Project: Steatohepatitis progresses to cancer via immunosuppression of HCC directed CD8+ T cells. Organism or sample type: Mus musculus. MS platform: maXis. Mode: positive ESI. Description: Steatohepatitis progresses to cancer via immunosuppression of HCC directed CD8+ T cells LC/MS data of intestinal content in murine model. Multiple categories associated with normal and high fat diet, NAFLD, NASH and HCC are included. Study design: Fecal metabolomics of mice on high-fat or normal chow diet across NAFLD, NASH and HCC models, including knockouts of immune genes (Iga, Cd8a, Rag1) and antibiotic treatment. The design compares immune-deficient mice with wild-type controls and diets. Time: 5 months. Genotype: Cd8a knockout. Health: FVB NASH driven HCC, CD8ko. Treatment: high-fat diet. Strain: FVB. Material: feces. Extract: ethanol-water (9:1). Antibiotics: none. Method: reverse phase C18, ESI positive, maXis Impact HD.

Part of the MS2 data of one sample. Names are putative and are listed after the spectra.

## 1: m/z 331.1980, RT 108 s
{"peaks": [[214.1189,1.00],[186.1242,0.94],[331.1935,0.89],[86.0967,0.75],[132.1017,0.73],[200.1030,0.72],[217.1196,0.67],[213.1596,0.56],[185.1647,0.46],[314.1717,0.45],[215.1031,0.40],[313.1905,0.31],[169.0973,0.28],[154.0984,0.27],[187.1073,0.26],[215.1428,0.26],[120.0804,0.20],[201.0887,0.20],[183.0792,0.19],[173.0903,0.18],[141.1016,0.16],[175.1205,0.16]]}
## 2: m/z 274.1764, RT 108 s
{"peaks": [[129.1022,1.00,"C6H13N2O+"],[143.0823,0.72,"C6H11N2O2+"],[157.0987,0.70,"C7H13N2O2+"],[274.1772,0.58,"precursor"],[86.0965,0.51,"C5H12N+"],[115.0871,0.46,"C5H11N2O+"],[132.1040,0.39],[203.1395,0.21,"C9H19N2O3+"],[120.0817,0.14,"C8H10N+"],[147.1129,0.13,"C6H15N2O2+"],[272.1760,0.12],[158.0999,0.11],[84.0443,0.10,"C4H6NO+"],[116.0714,0.09,"C5H10NO2+"],[136.0734,0.08],[118.0864,0.08,"C5H12NO2+"],[159.0935,0.08],[157.1328,0.08,"C8H17N2O+"],[213.0953,0.07],[258.1242,0.07],[259.1068,0.07],[214.1251,0.07]]}
## 3: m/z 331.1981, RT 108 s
{"peaks": [[86.0965,1.00,"C5H12N+"],[214.1180,0.91,"C9H16N3O3+"],[217.1183,0.84,"C9H17N2O4+"],[186.1238,0.67,"C8H16N3O2+"],[331.1939,0.56],[201.0865,0.53,"C8H13N2O4+"],[200.1041,0.51,"C8H14N3O3+"],[132.1029,0.48,"C6H14NO2+"],[314.1740,0.43,"C14H24N3O5+"],[215.1046,0.39,"C9H15N2O4+"],[213.1544,0.37],[187.1081,0.34,"C8H15N2O3+"],[173.0928,0.32,"C7H13N2O3+"],[313.1852,0.23,"C14H25N4O4+"],[329.1851,0.21],[155.0800,0.21],[197.1286,0.20,"C10H17N2O2+"],[185.1663,0.18,"C10H21N2O+"],[102.0538,0.17],[182.0934,0.17,"C8H12N3O2+"],[129.1022,0.15,"C6H13N2O+"],[215.1358,0.14]]}
## 4: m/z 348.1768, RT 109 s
{"peaks": [[217.0823,1.00,"C8H13N2O5+"],[348.1780,0.53,"precursor"],[189.0877,0.52,"C7H13N2O4+"],[86.0970,0.28,"C5H12N+"],[132.1020,0.22,"C6H14NO2+"],[126.0557,0.21,"C6H8NO2+"],[171.0788,0.18],[216.0996,0.18],[329.1812,0.17],[229.1157,0.16],[330.1715,0.16],[201.1241,0.15,"C9H17N2O3+"],[219.1340,0.14,"C9H19N2O4+"],[102.0541,0.12,"C4H8NO2+"],[346.1815,0.11],[154.0485,0.11],[118.0853,0.10,"C5H12NO2+"],[120.0795,0.09],[136.0782,0.09],[215.1072,0.09],[144.0680,0.08],[155.1195,0.08,"C8H15N2O+"]]}
## 5: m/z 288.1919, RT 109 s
{"peaks": [[288.1929,1.00,"precursor"],[171.1143,0.76,"C8H15N2O2+"],[86.0961,0.58,"C5H12N+"],[143.1186,0.35,"C7H15N2O+"],[189.1233,0.24,"C8H17N2O3+"],[175.1214,0.21],[132.1029,0.19,"C6H14NO2+"],[272.1688,0.17],[131.0815,0.17,"C5H11N2O2+"],[147.1140,0.14,"C6H15N2O2+"],[159.0725,0.14],[156.0833,0.13],[120.0785,0.13],[219.1367,0.12],[136.0771,0.12,"C8H10NO+"],[286.1738,0.12],[271.1624,0.10],[213.1621,0.09],[129.1038,0.09,"C6H13N2O+"],[229.1551,0.09,"C11H21N2O3+"],[101.0795,0.09],[243.1647,0.08]]}
## 6: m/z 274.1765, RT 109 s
{"peaks": [[143.0811,1.00,"C6H11N2O2+"],[274.1745,0.79,"precursor"],[132.1020,0.70,"C6H14NO2+"],[129.1035,0.61,"C6H13N2O+"],[157.0968,0.58,"C7H13N2O2+"],[86.0965,0.48,"C5H12N+"],[203.1388,0.47,"C9H19N2O3+"],[115.0872,0.23,"C5H11N2O+"],[175.1158,0.14],[159.0895,0.13],[118.0869,0.12,"C5H12NO2+"],[173.1250,0.11],[272.1780,0.09],[203.0995,0.09],[144.0824,0.08],[136.0769,0.08,"C8H10NO+"],[147.1126,0.08,"C6H15N2O2+"],[265.1061,0.07],[259.1075,0.07],[150.0493,0.06],[187.1423,0.06],[133.1063,0.06]]}
## 7: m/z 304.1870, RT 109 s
{"peaks": [[173.0918,1.00,"C7H13N2O3+"],[145.0975,0.65,"C6H13N2O2+"],[304.1850,0.57,"precursor"],[86.0956,0.46,"C5H12N+"],[159.1134,0.39,"C7H15N2O2+"],[187.1087,0.39,"C8H15N2O3+"],[129.1035,0.26,"C6H13N2O+"],[213.1629,0.23],[286.1743,0.21,"C13H24N3O4+"],[233.1512,0.21,"C10H21N2O4+"],[120.0823,0.20,"C8H10N+"],[127.0859,0.20,"C6H11N2O+"],[132.1025,0.19,"C6H14NO2+"],[215.1412,0.18,"C10H19N2O3+"],[185.1628,0.18],[302.1985,0.16],[174.0971,0.15],[187.1475,0.15],[147.1138,0.12,"C6H15N2O2+"],[150.0568,0.12],[203.1385,0.11,"C9H19N2O3+"],[136.0757,0.11,"C8H10NO+"]]}
## 8: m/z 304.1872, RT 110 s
{"peaks": [[173.0923,1.00,"C7H13N2O3+"],[304.1862,0.75,"precursor"],[145.0978,0.58,"C6H13N2O2+"],[86.0955,0.28,"C5H12N+"],[129.1037,0.20,"C6H13N2O+"],[159.1123,0.20,"C7H15N2O2+"],[187.1085,0.20,"C8H15N2O3+"],[157.0968,0.18,"C7H13N2O2+"],[132.1015,0.17,"C6H14NO2+"],[286.1742,0.16],[302.2071,0.16],[213.1568,0.15],[233.1474,0.14],[120.0803,0.13,"C8H10N+"],[302.1688,0.13],[84.0811,0.11,"C5H10N+"],[215.1388,0.10,"C10H19N2O3+"],[110.0597,0.08,"C6H8NO+"],[127.0879,0.08,"C6H11N2O+"],[146.1029,0.08],[100.0755,0.08,"C5H10NO+"],[147.1150,0.08]]}
## 9: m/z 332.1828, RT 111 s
{"peaks": [[201.0866,1.00,"C8H13N2O4+"],[217.1183,0.80,"C9H17N2O4+"],[173.0925,0.74,"C7H13N2O3+"],[332.1810,0.69,"precursor"],[86.0957,0.68,"C5H12N+"],[330.2018,0.64],[132.1026,0.60,"C6H14NO2+"],[203.1007,0.45],[187.1067,0.39,"C8H15N2O3+"],[215.1005,0.31],[155.0825,0.29,"C7H11N2O2+"],[102.0553,0.26,"C4H8NO2+"],[243.1373,0.26],[214.1198,0.25,"C9H16N3O3+"],[233.1502,0.24,"C10H21N2O4+"],[175.1096,0.23],[200.1010,0.21],[202.0887,0.19],[130.0870,0.19,"C6H12NO2+"],[197.1278,0.19,"C10H17N2O2+"],[213.1578,0.18],[314.1694,0.17,"C14H24N3O5+"]]}
## 10: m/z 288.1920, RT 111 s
{"peaks": [[171.1127,1.00,"C8H15N2O2+"],[143.1187,0.94,"C7H15N2O+"],[86.0966,0.42,"C5H12N+"],[127.0887,0.19],[84.0804,0.18,"C5H10N+"],[120.0800,0.17,"C8H10N+"],[217.1555,0.17,"C10H21N2O3+"],[173.0919,0.14,"C7H13N2O3+"],[132.1018,0.14,"C6H14NO2+"],[155.0831,0.13,"C7H11N2O2+"],[286.1740,0.13],[258.1468,0.12,"C11H20N3O4+"],[147.1109,0.11],[156.0797,0.11,"C11H10N+"],[157.1037,0.10],[233.1641,0.09],[129.1007,0.08],[248.1618,0.08,"C10H22N3O4+"],[175.1185,0.08],[189.1272,0.08],[216.1408,0.08],[128.0900,0.07]]}
## 11: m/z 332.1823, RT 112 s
{"peaks": [[201.0867,1.00,"C8H13N2O4+"],[217.1184,0.67,"C9H17N2O4+"],[173.0935,0.56,"C7H13N2O3+"],[332.1809,0.50,"precursor"],[86.0958,0.44,"C5H12N+"],[330.2036,0.37],[132.1018,0.36,"C6H14NO2+"],[203.1025,0.35,"C8H15N2O4+"],[187.1080,0.27,"C8H15N2O3+"],[215.1032,0.23,"C9H15N2O4+"],[221.0917,0.22,"C11H13N2O3+"],[102.0564,0.20,"C4H8NO2+"],[243.1335,0.17,"C11H19N2O4+"],[130.0848,0.16],[314.1719,0.15,"C14H24N3O5+"],[189.1217,0.14],[233.1496,0.14,"C10H21N2O4+"],[116.0702,0.13,"C5H10NO2+"],[214.1196,0.12,"C9H16N3O3+"],[316.1878,0.10],[155.0816,0.09,"C7H11N2O2+"],[186.1227,0.09,"C8H16N3O2+"]]}
## 12: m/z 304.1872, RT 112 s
{"peaks": [[173.0912,1.00,"C7H13N2O3+"],[304.1875,0.45,"precursor"],[233.1499,0.28,"C10H21N2O4+"],[132.1019,0.27,"C6H14NO2+"],[145.0967,0.27,"C6H13N2O2+"],[86.0970,0.25,"C5H12N+"],[187.1076,0.18,"C8H15N2O3+"],[286.1735,0.14],[174.0947,0.12],[268.1651,0.11,"C13H22N3O3+"],[187.1396,0.10],[159.1142,0.10,"C7H15N2O2+"],[120.0808,0.09,"C8H10N+"],[227.1778,0.09,"C12H23N2O2+"],[150.0592,0.09],[213.1606,0.09,"C11H21N2O2+"],[287.1775,0.09],[147.1136,0.09,"C6H15N2O2+"],[101.0689,0.08],[243.1386,0.08],[234.1498,0.07],[203.1407,0.07,"C9H19N2O3+"]]}
## 13: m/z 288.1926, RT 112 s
{"peaks": [[171.1138,1.00,"C8H15N2O2+"],[143.1176,0.98,"C7H15N2O+"],[288.1930,0.77,"precursor"],[86.0949,0.67],[136.0764,0.42,"C8H10NO+"],[189.1234,0.38,"C8H17N2O3+"],[132.1042,0.32],[131.0800,0.28],[159.0771,0.25,"C6H11N2O3+"],[127.0860,0.21,"C6H11N2O+"],[286.1749,0.20],[155.0812,0.19,"C7H11N2O2+"],[147.1116,0.17],[116.0697,0.16,"C5H10NO2+"],[120.0789,0.14],[274.1818,0.14],[201.1185,0.14],[175.1181,0.13],[129.1027,0.13,"C6H13N2O+"],[158.0964,0.13,"C11H12N+"],[229.1522,0.12],[187.1081,0.12,"C8H15N2O3+"]]}
## 14: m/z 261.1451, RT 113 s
{"peaks": [[261.1437,1.00,"precursor"],[86.0964,0.73,"C5H12N+"],[132.1026,0.66,"C6H14NO2+"],[84.0436,0.21,"C4H6NO+"],[198.1107,0.17],[130.0498,0.15,"C5H8NO3+"],[245.0952,0.13],[120.0794,0.11],[244.1188,0.10,"C11H18NO5+"],[87.0990,0.09],[243.1351,0.09,"C11H19N2O4+"],[159.0933,0.08],[170.0606,0.08],[133.1054,0.08],[150.0562,0.07],[136.0765,0.06],[143.1179,0.06],[142.0483,0.05],[236.1487,0.05],[86.0595,0.05,"C4H8NO+"],[147.1153,0.05],[189.1247,0.05]]}
## 15: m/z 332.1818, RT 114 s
{"peaks": [[201.0877,1.00,"C8H13N2O4+"],[330.2040,0.65],[173.0927,0.41,"C7H13N2O3+"],[332.1821,0.38,"precursor"],[203.1048,0.24,"C8H15N2O4+"],[217.1186,0.23,"C9H17N2O4+"],[132.1008,0.22,"C6H14NO2+"],[86.0965,0.18,"C5H12N+"],[175.1077,0.14,"C7H15N2O3+"],[229.1545,0.14,"C11H21N2O3+"],[221.0935,0.13,"C11H13N2O3+"],[102.0557,0.12,"C4H8NO2+"],[215.1023,0.10,"C9H15N2O4+"],[211.1459,0.09,"C11H19N2O2+"],[187.1104,0.08],[314.1765,0.08],[243.1340,0.08,"C11H19N2O4+"],[214.1178,0.08,"C9H16N3O3+"],[230.1595,0.08],[233.1532,0.07],[155.0825,0.07,"C7H11N2O2+"],[272.1663,0.07]]}
## 16: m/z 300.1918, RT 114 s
{"peaks": [[300.1935,1.00,"precursor"],[229.1564,0.74,"C11H21N2O3+"],[86.0965,0.48,"C5H12N+"],[169.0994,0.23],[141.1020,0.22,"C7H13N2O+"],[136.0616,0.17,"C4H10NO4+"],[230.1620,0.13],[229.1224,0.09],[290.1600,0.09],[169.0612,0.08,"C7H9N2O3+"],[175.1182,0.07],[221.1302,0.07,"C12H17N2O2+"],[244.1647,0.07,"C11H22N3O3+"],[163.0390,0.06,"C9H7O3+"],[252.1245,0.06],[298.1341,0.06],[215.1394,0.06,"C10H19N2O3+"],[223.0987,0.06],[189.1295,0.05],[298.0962,0.05],[227.0949,0.05],[170.1097,0.05]]}
## 17: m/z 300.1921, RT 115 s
{"peaks": [[300.1923,1.00,"precursor"],[229.1553,0.83,"C11H21N2O3+"],[86.0963,0.41,"C5H12N+"],[169.0971,0.35,"C8H13N2O2+"],[163.0423,0.27],[230.1574,0.17],[141.1038,0.10,"C7H13N2O+"],[227.1754,0.10,"C12H23N2O2+"],[284.1272,0.10],[147.1136,0.09,"C6H15N2O2+"],[136.0721,0.09,"C3H10N3O3+"],[183.1500,0.08,"C10H19N2O+"],[84.0823,0.08,"C5H10N+"],[145.0309,0.06],[132.0999,0.06],[199.1782,0.06],[240.1310,0.06],[285.1896,0.06],[145.0606,0.06,"C5H9N2O3+"],[189.1302,0.06],[116.0724,0.05],[129.0986,0.05]]}
## 18: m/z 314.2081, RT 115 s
{"peaks": [[314.2074,1.00,"precursor"],[215.1396,0.82,"C10H19N2O3+"],[197.1310,0.24],[229.1544,0.23,"C11H21N2O3+"],[86.0963,0.21,"C5H12N+"],[116.0700,0.17,"C5H10NO2+"],[169.1315,0.12],[136.0771,0.11,"C8H10NO+"],[185.0930,0.11,"C8H13N2O3+"],[84.0818,0.10,"C5H10N+"],[272.1687,0.09],[216.1386,0.08,"C14H18NO+"],[143.1177,0.07,"C7H15N2O+"],[175.1235,0.07],[120.0827,0.06],[118.0855,0.06,"C5H12NO2+"],[199.1460,0.06,"C10H19N2O2+"],[173.0941,0.05],[312.1681,0.05],[137.0793,0.05],[157.0965,0.04,"C7H13N2O2+"],[173.1285,0.04,"C8H17N2O2+"]]}
## 19: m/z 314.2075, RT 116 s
{"peaks": [[215.1395,1.00,"C10H19N2O3+"],[314.2057,0.82,"precursor"],[229.1558,0.31,"C11H21N2O3+"],[185.0933,0.18,"C8H13N2O3+"],[157.0985,0.17,"C7H13N2O2+"],[86.0964,0.16,"C5H12N+"],[116.0707,0.15,"C5H10NO2+"],[216.1413,0.12],[197.1296,0.09,"C10H17N2O2+"],[120.0820,0.09,"C8H10N+"],[217.1353,0.08,"C13H17N2O+"],[173.1264,0.07],[201.1189,0.07],[84.0443,0.06,"C4H6NO+"],[130.0860,0.06,"C6H12NO2+"],[129.1019,0.06,"C6H13N2O+"],[175.1183,0.06],[312.1814,0.05],[293.1155,0.05],[176.0795,0.05],[219.1238,0.04],[285.1504,0.04]]}
## 20: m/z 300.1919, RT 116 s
{"peaks": [[229.1553,1.00,"C11H21N2O3+"],[300.1906,0.92,"precursor"],[86.0956,0.60,"C5H12N+"],[163.0415,0.25],[169.0973,0.20,"C8H13N2O2+"],[129.1036,0.19,"C6H13N2O+"],[141.1014,0.17,"C7H13N2O+"],[145.0303,0.14],[132.1009,0.13,"C6H14NO2+"],[230.1593,0.13],[116.0709,0.11,"C5H10NO2+"],[210.1226,0.11,"C10H16N3O2+"],[200.1393,0.10,"C9H18N3O2+"],[175.1159,0.10],[147.1123,0.09,"C6H15N2O2+"],[136.0637,0.09],[171.0833,0.08],[120.0813,0.07,"C8H10N+"],[97.0258,0.07],[282.1431,0.07],[255.1476,0.07],[185.1310,0.07]]}
## 21: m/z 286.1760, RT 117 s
{"peaks": [[286.1768,1.00,"precursor"],[155.0818,0.53,"C7H11N2O2+"],[127.0852,0.34],[86.0968,0.33,"C5H12N+"],[116.0704,0.23,"C5H10NO2+"],[229.1553,0.17,"C11H21N2O3+"],[147.1145,0.08],[143.1168,0.08,"C7H15N2O+"],[156.0773,0.08,"C6H10N3O2+"],[215.1396,0.07,"C10H19N2O3+"],[268.1619,0.07],[118.0865,0.06,"C5H12NO2+"],[129.1051,0.06],[171.1152,0.05],[110.0707,0.05,"C5H8N3+"],[156.1073,0.05],[131.0502,0.05,"C9H7O+"],[88.0426,0.05],[262.1440,0.05],[252.1142,0.05],[185.1027,0.04],[185.1386,0.04]]}
## 22: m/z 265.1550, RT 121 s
{"peaks": [[120.0806,1.00,"C8H10N+"],[265.1540,0.68,"precursor"],[86.0962,0.08,"C5H12N+"],[121.0833,0.08],[118.0880,0.07],[219.1507,0.05,"C13H19N2O+"],[166.0485,0.04],[104.0540,0.04],[176.1212,0.03],[84.0801,0.02,"C5H10N+"],[171.1150,0.02],[103.0539,0.02,"C8H7+"]]}
## 23: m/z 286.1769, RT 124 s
{"peaks": [[116.0710,1.00,"C5H10NO2+"],[143.1192,0.72,"C7H15N2O+"],[86.0947,0.53],[286.1751,0.33,"precursor"],[171.1125,0.20,"C8H15N2O2+"],[118.0867,0.12,"C5H12NO2+"],[120.0783,0.10],[268.1658,0.09,"C13H22N3O3+"],[84.0823,0.09,"C5H10N+"],[172.1170,0.08],[136.0789,0.08],[261.1453,0.08],[265.8363,0.07],[84.0467,0.06],[180.1015,0.06,"C10H14NO2+"],[187.1106,0.06],[210.1417,0.05],[163.1115,0.05,"C11H15O+"],[204.1843,0.05],[208.0616,0.05],[258.1712,0.05],[253.1509,0.05]]}
## 24: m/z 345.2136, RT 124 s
{"peaks": [[228.1351,1.00,"C10H18N3O3+"],[200.1390,0.94,"C9H18N3O2+"],[86.0957,0.64,"C5H12N+"],[186.1243,0.54,"C8H16N3O2+"],[215.1395,0.47,"C10H19N2O3+"],[214.1197,0.45,"C9H16N3O3+"],[345.2098,0.40,"precursor"],[343.2044,0.36],[116.0694,0.32],[183.1171,0.32],[155.1188,0.31,"C8H15N2O+"],[141.1015,0.30,"C7H13N2O+"],[118.0872,0.27,"C5H12NO2+"],[104.0527,0.19],[229.1452,0.19],[326.1707,0.18],[127.0846,0.16],[213.0956,0.14],[171.1505,0.13,"C9H19N2O+"],[143.1184,0.12,"C7H15N2O+"],[132.1024,0.11,"C6H14NO2+"],[102.0541,0.11]]}
## 25: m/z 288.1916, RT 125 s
{"peaks": [[143.1182,1.00,"C7H15N2O+"],[171.1122,0.46,"C8H15N2O2+"],[116.0706,0.39,"C5H10NO2+"],[86.0965,0.30,"C5H12N+"],[157.0971,0.25,"C7H13N2O2+"],[288.1912,0.24,"precursor"],[132.1033,0.14,"C6H14NO2+"],[144.1207,0.14],[129.1023,0.12,"C6H13N2O+"],[118.0856,0.06,"C5H12NO2+"],[187.1043,0.06],[130.0980,0.05,"C5H12N3O+"],[136.0751,0.05,"C8H10NO+"],[130.0859,0.04,"C6H12NO2+"],[159.0802,0.04,"C11H11O+"],[147.1124,0.04,"C6H15N2O2+"],[84.0801,0.04],[120.0799,0.04],[115.0867,0.04],[271.1811,0.03],[172.1171,0.03],[200.1040,0.03]]}

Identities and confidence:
1 (331.1980): No annotation.
2 (274.1764): Likely formula C12H23N3O4 ([M+H]+, ion C12H24N3O4+). Estimated probability 0.96.
3 (331.1981): Likely formula C14H26N4O5 ([M+H]+, ion C14H27N4O5+).
4 (348.1768): Likely formula C14H25N3O7 ([M+H]+, ion C14H26N3O7+).
5 (288.1919): Best ion formula, uncertain: C13H26N3O4+.
Possible structures for C13H25N3O4 [M+H]+ (probability): 0.14 Gly-Ile-Val, CCC(C)C(NC(=O)CN)C(=O)NC(C(=O)O)C(C)C; 0.07 Gly-Leu-Val, CC(C)CC(NC(=O)CN)C(=O)NC(C(=O)O)C(C)C; 0.04 Val-Gly-Ile, CCC(C)C(NC(=O)CNC(=O)C(N)C(C)C)C(=O)O; 0.04 Ile-Gly-Val, CCC(C)C(N)C(=O)NCC(=O)NC(C(=O)O)C(C)C; 0.04 Leu-Gly-Val, CC(C)CC(N)C(=O)NCC(=O)NC(C(=O)O)C(C)C; 0.67 something else
6 (274.1765): Likely formula C12H23N3O4 ([M+H]+, ion C12H24N3O4+). Estimated probability 0.96.
7 (304.1870): Likely formula C13H25N3O5 ([M+H]+, ion C13H26N3O5+).
8 (304.1872): Likely formula C13H25N3O5 ([M+H]+, ion C13H26N3O5+).
9 (332.1828): Likely formula C14H25N3O6 ([M+H]+, ion C14H26N3O6+). Estimated probability 0.96.
Possible structures for C14H25N3O6 [M+H]+ (probability): 0.07 Glu-Ala-Leu, CC(C)CC(NC(=O)C(C)NC(=O)C(N)CCC(=O)O)C(=O)O; 0.04 Glu-Ala-Ile, CCC(C)C(NC(=O)C(C)NC(=O)C(N)CCC(=O)O)C(=O)O; 0.89 something else
10 (288.1920): Likely formula C13H25N3O4 ([M+H]+, ion C13H26N3O4+).
Possible structures for C13H25N3O4 [M+H]+ (probability): 0.06 Gly-Leu-Val, CC(C)CC(NC(=O)CN)C(=O)NC(C(=O)O)C(C)C; 0.04 Gly-Ile-Val, CCC(C)C(NC(=O)CN)C(=O)NC(C(=O)O)C(C)C; 0.90 something else
11 (332.1823): Likely formula C14H25N3O6 ([M+H]+, ion C14H26N3O6+). Estimated probability 0.96.
Possible structures for C14H25N3O6 [M+H]+ (probability): 0.07 Glu-Ala-Leu, CC(C)CC(NC(=O)C(C)NC(=O)C(N)CCC(=O)O)C(=O)O; 0.04 Glu-Ala-Ile, CCC(C)C(NC(=O)C(C)NC(=O)C(N)CCC(=O)O)C(=O)O; 0.89 something else
12 (304.1872): Likely formula C13H25N3O5 ([M+H]+, ion C13H26N3O5+). Estimated probability 0.94.
13 (288.1926): Likely formula C13H25N3O4 ([M+H]+, ion C13H26N3O4+). Estimated probability 0.94.
Possible structures for C13H25N3O4 [M+H]+ (probability): 0.06 Gly-Leu-Val, CC(C)CC(NC(=O)CN)C(=O)NC(C(=O)O)C(C)C; 0.04 Gly-Ile-Val, CCC(C)C(NC(=O)CN)C(=O)NC(C(=O)O)C(C)C; 0.90 something else
14 (261.1451): Level 3: C11H20N2O5 | [M+H]+ | gamma-Glutamylleucine or isomer | CC(C)CC(NC(=O)CCC(N)C(=O)O)C(=O)O
15 (332.1818): Likely formula C14H25N3O6 ([M+H]+, ion C14H26N3O6+).
Possible structures for C14H25N3O6 [M+H]+ (probability): 0.07 Glu-Ala-Leu, CC(C)CC(NC(=O)C(C)NC(=O)C(N)CCC(=O)O)C(=O)O; 0.04 Glu-Ala-Ile, CCC(C)C(NC(=O)C(C)NC(=O)C(N)CCC(=O)O)C(=O)O; 0.89 something else
16 (300.1918): Likely formula C14H25N3O4 ([M+H]+, ion C14H26N3O4+). Estimated probability 0.94.
Possible structures for C14H25N3O4 [M+H]+ (probability): 0.38 Ala-Pro-Ile, CCC(C)C(NC(=O)C1CCCN1C(=O)C(C)N)C(=O)O; 0.13 Ala-Pro-Leu, CC(C)CC(NC(=O)C1CCCN1C(=O)C(C)N)C(=O)O; 0.04 CCC(C)C(NC(=O)NC(C)C(=O)N1CCCC1)C(=O)O; 0.45 something else
17 (300.1921): Likely formula C14H25N3O4 ([M+H]+, ion C14H26N3O4+).
Possible structures for C14H25N3O4 [M+H]+ (probability): 0.13 Ala-Pro-Ile, CCC(C)C(NC(=O)C1CCCN1C(=O)C(C)N)C(=O)O; 0.07 Ala-Pro-Leu, CC(C)CC(NC(=O)C1CCCN1C(=O)C(C)N)C(=O)O; 0.80 something else
18 (314.2081): Likely formula C15H27N3O4 ([M+H]+, ion C15H28N3O4+). Estimated probability 0.91.
19 (314.2075): Likely formula C15H27N3O4 ([M+H]+, ion C15H28N3O4+).
20 (300.1919): Likely formula C14H25N3O4 ([M+H]+, ion C14H26N3O4+).
21 (286.1760): Likely formula C13H23N3O4 ([M+H]+, ion C13H24N3O4+). Estimated probability 0.97.
22 (265.1550): Level 3: C14H20N2O3 | [M+H]+ | Phenylalanylvaline or isomer | NC(Cc1ccccc1)C(=O)NC(C(=O)O)C(C)C
23 (286.1769): Likely formula C13H23N3O4 ([M+H]+, ion C13H24N3O4+). Estimated probability 0.94.
Possible structures for C13H23N3O4 [M+H]+ (probability): 0.26 Gly-Leu-Pro, CC(C)CC(NC(=O)CN)C(=O)N1CCCC1C(=O)O; 0.11 Gly-Ile-Pro, CCC(C)C(NC(=O)CN)C(=O)N1CCCC1C(=O)O; 0.05 CC(C)CC(N)C(=O)NCC(=O)N1CCCC1C(=O)O; 0.58 something else
24 (345.2136): Likely formula C15H28N4O5 ([M+H]+, ion C15H29N4O5+). Estimated probability 0.94.
Possible structures for C15H28N4O5 [M+H]+ (probability): 0.07 Asn-Val-Ile, CCC(C)C(NC(=O)C(NC(=O)C(N)CC(N)=O)C(C)C)C(=O)O; 0.05 Asn-Val-Leu, CC(C)CC(NC(=O)C(NC(=O)C(N)CC(N)=O)C(C)C)C(=O)O; 0.03 Asn-Ile-Val, CCC(C)C(NC(=O)C(N)CC(N)=O)C(=O)NC(C(=O)O)C(C)C; 0.85 something else
25 (288.1916): Likely formula C13H25N3O4 ([M+H]+, ion C13H26N3O4+). Estimated probability 0.97.
Possible structures for C13H25N3O4 [M+H]+ (probability): 0.17 Gly-Ile-Val, CCC(C)C(NC(=O)CN)C(=O)NC(C(=O)O)C(C)C; 0.09 Gly-Leu-Val, CC(C)CC(NC(=O)CN)C(=O)NC(C(=O)O)C(C)C; 0.03 Gly-Val-Ile, CCC(C)C(NC(=O)C(NC(=O)CN)C(C)C)C(=O)O; 0.71 something else
